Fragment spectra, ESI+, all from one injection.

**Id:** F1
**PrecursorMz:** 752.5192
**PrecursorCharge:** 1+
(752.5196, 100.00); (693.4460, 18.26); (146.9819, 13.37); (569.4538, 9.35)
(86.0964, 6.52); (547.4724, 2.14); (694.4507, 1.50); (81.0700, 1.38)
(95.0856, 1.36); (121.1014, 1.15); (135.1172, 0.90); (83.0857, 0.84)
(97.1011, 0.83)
Likely formula C40H76NO8P ([M+Na]+, ion C40H76NNaO8P+). Class: Glycerophospholipids.
Peaks:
- 752.5196 = precursor
- 693.4460 = C37H67NaO8P+
- 547.4724 = C35H63O4+
- 146.9819 = C2H5NaO4P+
- 135.1172 = C10H15+
- 121.1014 = C9H13+
- 97.1011 = C7H13+
- 95.0856 = C7H11+
- 86.0964 = C5H12N+
- 83.0857 = C6H11+
- 81.0700 = C6H9+

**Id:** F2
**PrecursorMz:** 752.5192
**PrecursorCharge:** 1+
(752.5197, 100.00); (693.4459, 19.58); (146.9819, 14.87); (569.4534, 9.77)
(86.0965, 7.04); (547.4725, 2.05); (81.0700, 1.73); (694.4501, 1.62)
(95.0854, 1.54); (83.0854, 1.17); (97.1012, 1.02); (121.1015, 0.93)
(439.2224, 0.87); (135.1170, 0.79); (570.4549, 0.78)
Likely formula C40H76NO8P ([M+Na]+, ion C40H76NNaO8P+). Class: Glycerophospholipids.
Peaks:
- 752.5197 = precursor
- 693.4459 = C37H67NaO8P+
- 547.4725 = C35H63O4+
- 439.2224 = C21H37NaO6P+
- 146.9819 = C2H5NaO4P+
- 135.1170 = C10H15+
- 121.1015 = C9H13+
- 97.1012 = C7H13+
- 95.0854 = C7H11+
- 86.0965 = C5H12N+
- 83.0854 = C6H11+
- 81.0700 = C6H9+

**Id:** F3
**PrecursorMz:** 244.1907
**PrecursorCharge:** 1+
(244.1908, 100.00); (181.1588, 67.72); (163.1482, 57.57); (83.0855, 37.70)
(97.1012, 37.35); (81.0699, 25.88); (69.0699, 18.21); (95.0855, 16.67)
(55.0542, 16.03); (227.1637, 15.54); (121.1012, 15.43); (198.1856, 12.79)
Ion formula C13H26NO3+; adduct and structure open.
Peaks:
- 244.1908 = precursor
- 227.1637 = C13H23O3+
- 198.1856 = C12H24NO+
- 181.1588 = C12H21O+
- 163.1482 = C12H19+
- 121.1012 = C9H13+
- 97.1012 = C7H13+
- 95.0855 = C7H11+
- 83.0855 = C6H11+
- 81.0699 = C6H9+
- 69.0699 = C5H9+
- 55.0542 = C4H7+

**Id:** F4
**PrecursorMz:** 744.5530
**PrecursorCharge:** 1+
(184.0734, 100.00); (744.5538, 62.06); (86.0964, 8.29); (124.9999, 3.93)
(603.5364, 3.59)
Likely formula C41H78NO8P ([M+H]+, ion C41H79NO8P+). Class: Glycerophospholipids.
Peaks:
- 744.5538 = precursor
- 184.0734 = C5H15NO4P+
- 86.0964 = C5H12N+

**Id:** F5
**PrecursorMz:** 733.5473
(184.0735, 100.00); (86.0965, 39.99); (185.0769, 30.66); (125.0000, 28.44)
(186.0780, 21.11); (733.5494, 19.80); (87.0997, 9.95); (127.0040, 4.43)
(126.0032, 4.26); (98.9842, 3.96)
No annotation.

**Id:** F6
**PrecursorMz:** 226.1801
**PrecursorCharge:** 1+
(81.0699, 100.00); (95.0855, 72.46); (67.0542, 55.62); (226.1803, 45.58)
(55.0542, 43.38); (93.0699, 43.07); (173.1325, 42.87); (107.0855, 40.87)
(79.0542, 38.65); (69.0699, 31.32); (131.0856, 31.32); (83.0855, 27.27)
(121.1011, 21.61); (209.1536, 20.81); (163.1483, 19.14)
Ion formula C13H24NO2+; adduct and structure open.
Peaks:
- 226.1803 = precursor
- 209.1536 = C13H21O2+
- 173.1325 = C13H17+
- 163.1483 = C12H19+
- 131.0856 = C10H11+
- 121.1011 = C9H13+
- 107.0855 = C8H11+
- 95.0855 = C7H11+
- 93.0699 = C7H9+
- 83.0855 = C6H11+
- 81.0699 = C6H9+
- 79.0542 = C6H7+
- 69.0699 = C5H9+
- 67.0542 = C5H7+
- 55.0542 = C4H7+

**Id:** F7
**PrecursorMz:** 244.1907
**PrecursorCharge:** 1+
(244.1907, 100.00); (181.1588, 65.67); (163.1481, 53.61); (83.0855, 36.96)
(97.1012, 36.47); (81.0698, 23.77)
Ion formula C13H26NO3+; adduct and structure open.
Peaks:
- 244.1907 = precursor
- 181.1588 = C12H21O+
- 163.1481 = C12H19+
- 97.1012 = C7H13+
- 83.0855 = C6H11+
- 81.0698 = C6H9+

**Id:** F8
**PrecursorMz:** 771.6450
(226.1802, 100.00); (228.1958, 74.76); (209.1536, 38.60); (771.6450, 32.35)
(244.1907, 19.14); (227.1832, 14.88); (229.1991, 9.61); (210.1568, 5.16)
Unassigned.

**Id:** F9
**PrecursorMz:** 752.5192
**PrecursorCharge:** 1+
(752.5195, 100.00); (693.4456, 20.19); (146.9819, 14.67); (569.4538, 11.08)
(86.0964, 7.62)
Likely formula C40H76NO8P ([M+Na]+, ion C40H76NNaO8P+). Class: Glycerophospholipids.
Peaks:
- 752.5195 = precursor
- 693.4456 = C37H67NaO8P+
- 146.9819 = C2H5NaO4P+
- 86.0964 = C5H12N+

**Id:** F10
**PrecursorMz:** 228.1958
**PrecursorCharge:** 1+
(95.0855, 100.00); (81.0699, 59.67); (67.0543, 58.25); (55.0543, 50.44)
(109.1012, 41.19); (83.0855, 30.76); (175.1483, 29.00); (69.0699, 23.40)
Ion formula C13H26NO2+; adduct and structure open.
Peaks:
- 175.1483 = C13H19+
- 109.1012 = C8H13+
- 95.0855 = C7H11+
- 83.0855 = C6H11+
- 81.0699 = C6H9+
- 69.0699 = C5H9+
- 67.0543 = C5H7+
- 55.0543 = C4H7+

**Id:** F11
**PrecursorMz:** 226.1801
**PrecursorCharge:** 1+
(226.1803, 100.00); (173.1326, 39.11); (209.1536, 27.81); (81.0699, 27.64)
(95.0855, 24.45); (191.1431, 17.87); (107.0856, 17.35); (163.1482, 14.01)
Ion formula C13H24NO2+; adduct and structure open.
Peaks:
- 226.1803 = precursor
- 209.1536 = C13H21O2+
- 191.1431 = C13H19O+
- 173.1326 = C13H17+
- 163.1482 = C12H19+
- 107.0856 = C8H11+
- 95.0855 = C7H11+
- 81.0699 = C6H9+

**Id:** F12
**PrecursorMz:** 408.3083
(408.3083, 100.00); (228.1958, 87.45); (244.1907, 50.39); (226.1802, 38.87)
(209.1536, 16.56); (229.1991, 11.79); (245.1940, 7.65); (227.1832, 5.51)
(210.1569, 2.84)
Not annotated.

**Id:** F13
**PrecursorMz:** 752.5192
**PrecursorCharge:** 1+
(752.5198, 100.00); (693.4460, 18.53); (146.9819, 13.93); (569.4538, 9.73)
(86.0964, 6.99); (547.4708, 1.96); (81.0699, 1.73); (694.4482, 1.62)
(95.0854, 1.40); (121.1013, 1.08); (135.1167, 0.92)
Likely formula C40H76NO8P ([M+Na]+, ion C40H76NNaO8P+). Class: Glycerophospholipids.
Peaks:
- 752.5198 = precursor
- 693.4460 = C37H67NaO8P+
- 146.9819 = C2H5NaO4P+
- 135.1167 = C10H15+
- 121.1013 = C9H13+
- 95.0854 = C7H11+
- 86.0964 = C5H12N+
- 81.0699 = C6H9+

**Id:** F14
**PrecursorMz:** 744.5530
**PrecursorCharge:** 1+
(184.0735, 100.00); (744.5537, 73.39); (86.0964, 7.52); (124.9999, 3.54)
Likely formula C41H78NO8P ([M+H]+, ion C41H79NO8P+). Class: Glycerophospholipids.
Peaks:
- 744.5537 = precursor
- 184.0735 = C5H15NO4P+
- 86.0964 = C5H12N+

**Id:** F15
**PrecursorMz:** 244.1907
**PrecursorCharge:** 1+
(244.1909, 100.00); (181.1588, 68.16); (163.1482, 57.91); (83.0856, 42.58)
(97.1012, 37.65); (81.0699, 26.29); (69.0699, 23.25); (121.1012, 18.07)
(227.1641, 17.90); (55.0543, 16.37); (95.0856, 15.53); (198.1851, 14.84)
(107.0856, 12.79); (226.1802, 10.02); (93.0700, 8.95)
Ion formula C13H26NO3+; adduct and structure open. May be an in-source fragment of F12.
Peaks:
- 244.1909 = precursor
- 227.1641 = C13H23O3+
- 226.1802 = C13H24NO2+
- 198.1851 = C12H24NO+
- 181.1588 = C12H21O+
- 163.1482 = C12H19+
- 121.1012 = C9H13+
- 107.0856 = C8H11+
- 97.1012 = C7H13+
- 95.0856 = C7H11+
- 93.0700 = C7H9+
- 83.0856 = C6H11+
- 81.0699 = C6H9+
- 69.0699 = C5H9+
- 55.0543 = C4H7+

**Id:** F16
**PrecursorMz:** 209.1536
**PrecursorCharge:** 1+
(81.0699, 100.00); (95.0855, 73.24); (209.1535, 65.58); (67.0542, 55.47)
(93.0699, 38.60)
Ion formula C13H21O2+; adduct and structure open.
Chance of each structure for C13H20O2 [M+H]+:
- Isobornyl acrylate, C=CC(=O)OC1CC2CCC1(C)C2(C)C: 0.23
- 4-methyl-7-methylidenetricyclo[4.3.2.01,5]undecane-5,9-diol, C=C1CC(O)C23CCC(C)C2(O)C1CC3: 0.05
- (1,3,3-trimethyl-2-bicyclo[2.2.1]heptanyl) prop-2-enoate, C=CC(=O)OC1C2(C)CCC(C2)C1(C)C: 0.04
- not listed: 0.68
Peaks:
- 209.1535 = precursor
- 95.0855 = C7H11+
- 93.0699 = C7H9+
- 81.0699 = C6H9+
- 67.0542 = C5H7+

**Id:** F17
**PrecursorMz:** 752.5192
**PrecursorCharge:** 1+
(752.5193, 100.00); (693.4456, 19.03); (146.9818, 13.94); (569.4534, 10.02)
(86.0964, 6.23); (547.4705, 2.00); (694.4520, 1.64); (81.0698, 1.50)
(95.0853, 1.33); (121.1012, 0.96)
Likely formula C40H76NO8P ([M+Na]+, ion C40H76NNaO8P+). Class: Glycerophospholipids.
Peaks:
- 752.5193 = precursor
- 693.4456 = C37H67NaO8P+
- 547.4705 = C33H64NaO4+
- 146.9818 = C2H5NaO4P+
- 121.1012 = C9H13+
- 95.0853 = C7H11+
- 86.0964 = C5H12N+
- 81.0698 = C6H9+

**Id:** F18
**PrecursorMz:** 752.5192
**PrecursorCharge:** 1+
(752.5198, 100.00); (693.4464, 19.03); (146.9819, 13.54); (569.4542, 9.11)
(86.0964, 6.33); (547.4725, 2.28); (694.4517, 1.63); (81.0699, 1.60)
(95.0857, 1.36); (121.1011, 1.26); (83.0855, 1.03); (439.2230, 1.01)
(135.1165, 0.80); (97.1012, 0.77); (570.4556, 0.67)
Likely formula C40H76NO8P ([M+Na]+, ion C40H76NNaO8P+). Class: Glycerophospholipids.
Peaks:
- 752.5198 = precursor
- 693.4464 = C37H67NaO8P+
- 547.4725 = C35H63O4+
- 439.2230 = C21H37NaO6P+
- 146.9819 = C2H5NaO4P+
- 135.1165 = C10H15+
- 121.1011 = C9H13+
- 97.1012 = C7H13+
- 95.0857 = C7H11+
- 86.0964 = C5H12N+
- 83.0855 = C6H11+
- 81.0699 = C6H9+

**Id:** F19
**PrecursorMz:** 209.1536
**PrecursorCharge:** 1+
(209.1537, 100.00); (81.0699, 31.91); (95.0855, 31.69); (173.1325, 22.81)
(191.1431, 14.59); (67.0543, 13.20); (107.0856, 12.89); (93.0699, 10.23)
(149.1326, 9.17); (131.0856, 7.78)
Ion formula C13H21O2+; adduct and structure open.
Peaks:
- 209.1537 = precursor
- 191.1431 = C13H19O+
- 173.1325 = C13H17+
- 149.1326 = C11H17+
- 131.0856 = C10H11+
- 107.0856 = C8H11+
- 95.0855 = C7H11+
- 93.0699 = C7H9+
- 81.0699 = C6H9+
- 67.0543 = C5H7+

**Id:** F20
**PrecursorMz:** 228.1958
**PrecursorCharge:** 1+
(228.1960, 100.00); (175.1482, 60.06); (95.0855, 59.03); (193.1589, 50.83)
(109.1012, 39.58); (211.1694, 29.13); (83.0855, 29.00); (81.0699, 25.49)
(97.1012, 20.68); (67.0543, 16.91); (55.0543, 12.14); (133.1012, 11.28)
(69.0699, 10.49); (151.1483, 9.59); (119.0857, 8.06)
Ion formula C13H26NO2+; adduct and structure open.
Peaks:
- 228.1960 = precursor
- 211.1694 = C13H23O2+
- 193.1589 = C13H21O+
- 175.1482 = C13H19+
- 151.1483 = C11H19+
- 133.1012 = C10H13+
- 119.0857 = C9H11+
- 109.1012 = C8H13+
- 97.1012 = C7H13+
- 95.0855 = C7H11+
- 83.0855 = C6H11+
- 81.0699 = C6H9+
- 69.0699 = C5H9+
- 67.0543 = C5H7+
- 55.0543 = C4H7+

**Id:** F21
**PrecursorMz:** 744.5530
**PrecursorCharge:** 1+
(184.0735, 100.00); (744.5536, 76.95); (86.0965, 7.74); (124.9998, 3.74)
Likely formula C41H78NO8P ([M+H]+, ion C41H79NO8P+). Class: Glycerophospholipids.
Peaks:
- 744.5536 = precursor
- 184.0735 = C5H15NO4P+
- 86.0965 = C5H12N+

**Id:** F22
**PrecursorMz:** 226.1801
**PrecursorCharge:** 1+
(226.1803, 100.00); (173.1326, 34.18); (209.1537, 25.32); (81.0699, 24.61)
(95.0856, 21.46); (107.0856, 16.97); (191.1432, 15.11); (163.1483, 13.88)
Ion formula C13H24NO2+; adduct and structure open.
Peaks:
- 226.1803 = precursor
- 209.1537 = C13H21O2+
- 191.1432 = C13H19O+
- 173.1326 = C13H17+
- 163.1483 = C12H19+
- 107.0856 = C8H11+
- 95.0856 = C7H11+
- 81.0699 = C6H9+

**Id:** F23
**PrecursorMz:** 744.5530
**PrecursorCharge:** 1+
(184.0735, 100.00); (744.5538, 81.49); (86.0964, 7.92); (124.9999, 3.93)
Likely formula C41H78NO8P ([M+H]+, ion C41H79NO8P+). Class: Glycerophospholipids.
Peaks:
- 744.5538 = precursor
- 184.0735 = C5H15NO4P+
- 86.0964 = C5H12N+

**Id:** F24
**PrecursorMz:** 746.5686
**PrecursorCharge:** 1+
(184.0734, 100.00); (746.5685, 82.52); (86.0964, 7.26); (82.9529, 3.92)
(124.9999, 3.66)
Likely formula C41H80NO8P ([M+H]+, ion C41H81NO8P+). Class: Glycerophospholipids.
Peaks:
- 746.5685 = precursor
- 184.0734 = C5H15NO4P+
- 86.0964 = C5H12N+

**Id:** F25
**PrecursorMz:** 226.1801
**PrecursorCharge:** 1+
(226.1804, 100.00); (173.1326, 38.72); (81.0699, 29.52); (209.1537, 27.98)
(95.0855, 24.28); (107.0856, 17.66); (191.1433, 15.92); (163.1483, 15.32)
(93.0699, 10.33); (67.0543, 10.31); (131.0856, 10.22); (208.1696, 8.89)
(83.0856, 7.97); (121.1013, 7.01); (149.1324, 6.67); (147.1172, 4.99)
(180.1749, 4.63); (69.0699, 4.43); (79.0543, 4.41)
Ion formula C13H24NO2+; adduct and structure open.
Peaks:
- 226.1804 = precursor
- 209.1537 = C13H21O2+
- 208.1696 = C13H22NO+
- 191.1433 = C13H19O+
- 180.1749 = C12H22N+
- 173.1326 = C13H17+
- 163.1483 = C12H19+
- 149.1324 = C11H17+
- 147.1172 = C11H15+
- 131.0856 = C10H11+
- 121.1013 = C9H13+
- 107.0856 = C8H11+
- 95.0855 = C7H11+
- 93.0699 = C7H9+
- 83.0856 = C6H11+
- 81.0699 = C6H9+
- 79.0543 = C6H7+
- 69.0699 = C5H9+
- 67.0543 = C5H7+
